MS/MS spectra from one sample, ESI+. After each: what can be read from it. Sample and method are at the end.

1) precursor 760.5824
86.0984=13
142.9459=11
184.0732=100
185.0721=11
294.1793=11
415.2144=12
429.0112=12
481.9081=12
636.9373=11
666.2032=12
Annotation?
[M+H]+ of PC 34:1, C42H82NO8P (rule-based lipid annotation). RT 354 s.

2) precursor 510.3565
97.1000=12 [C7H13+]
140.0692=17 [C7H10NO2+]
174.1120=12 [C8H16NO3+]
282.3192=18
295.2980=17 [C20H39O+]
338.3430=30 [C22H44NO+]
369.3349=100 [C23H45O3+]
370.3450=43
382.9576=12
508.5837=18
Identity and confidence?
Fragments are those of a lysophosphatidylethanolamine. Mass fits LPE 20:0, C25H52NO7P, as [M+H]+. Branching and the place of the chain on the backbone are not determined. RT 488 s.

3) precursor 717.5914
98.9798=8
104.1116=9
109.1060=8
184.0744=100
185.0742=9
185.1036=8 [C5H18N2O3P+]
264.2659=8
577.5217=17
578.5272=14 [C33H73NO4P+]
579.5249=10
What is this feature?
[M+H]+ of SM 35:1;O2, C40H81N2O6P (rule-based lipid annotation). RT 479 s.

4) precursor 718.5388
95.0818=19
109.1007=18 [C8H13+]
183.8929=13
184.0709=34
264.2793=18
265.2624=20
575.5047=57 [C37H67O4+]
576.5067=23
577.5179=100 [C37H69O4+]
578.5283=54 [C33H73NO4P+]
Identity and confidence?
Composition C39H77NO8P+; not identified further. Class: Glycerophospholipids. RT 660 s.

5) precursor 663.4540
124.0913=13
439.2077=21
495.2663=100 [C30H40O4P+]
496.2760=31 [C30H41O4P+•]
497.2689=16
551.3286=99 [C34H48O4P+]
552.3325=51 [C34H49O4P+•]
607.3904=56 [C38H56O4P+ (C4H8 lost)]
608.3989=31 [C38H57O4P+•]
663.4597=35
What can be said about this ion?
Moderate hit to Tris(2,4-di-tert-butylphenyl)phosphate, CC(C)(C)c1ccc(OP(=O)(Oc2ccc(C(C)(C)C)cc2C(C)(C)C)Oc2ccc(C(C)(C)C)cc2C(C)(C)C)c(C(C)(C)C)c1; C42H63O4P as [M+H]+. The formula is firmer than the structure. Belongs to Organic phosphoric acids and derivatives. RT 626 s.

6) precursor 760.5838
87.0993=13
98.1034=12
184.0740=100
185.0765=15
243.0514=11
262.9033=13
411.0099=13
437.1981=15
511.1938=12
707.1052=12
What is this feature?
Lipid: PC 34:1 (C42H82NO8P, [M+H]+). RT 365 s.

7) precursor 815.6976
135.1183=7
168.0644=11 [C8H10NO3+]
184.0726=100
185.0771=11
207.9991=11 [C5H7NO6P+]
274.0895=12
339.2858=9
578.5229=8 [C33H73NO4P+]
631.5745=7 [C38H80O4P+]
782.4853=7
What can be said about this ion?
sphingomyelin; SM 42:1;O2; C47H95N2O6P; [M+H]+. RT 472 s.

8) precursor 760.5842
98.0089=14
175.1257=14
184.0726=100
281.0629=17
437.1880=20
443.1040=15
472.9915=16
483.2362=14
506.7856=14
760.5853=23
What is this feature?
Level 3: PC 34:1 | C42H82NO8P | [M+H]+. RT 359 s.

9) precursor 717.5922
142.9631=8 [C3N2O3P+]
184.0735=100
282.2771=7 [C18H36NO+]
361.1583=8
389.2623=7
391.2881=8
419.2124=7
577.5145=24
578.5164=17
717.5992=8
What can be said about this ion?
Level 3: SM 35:1;O2 | C40H81N2O6P | [M+H]+. RT 477 s.

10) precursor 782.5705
125.0003=10 [C2H6O4P+]
184.0736=100
185.0781=9
415.1725=7
427.3428=8 [C25H47O5+]
472.2536=8
575.5005=9 [C37H67O4+]
721.4757=8
723.4944=9 [C41H72O8P+ (C3H9N lost)]
780.5458=8
Annotation?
C44H81NO8P+; most likely C44H80NO8P as [M+H]+. No structure assigned. Class: Glycerophospholipids. RT 478 s.

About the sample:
MS platform: maXis
This injection: run type: medium control
Title: Bicarbonate and Pseudomonas 3D
Tags: 3D Microbial culture
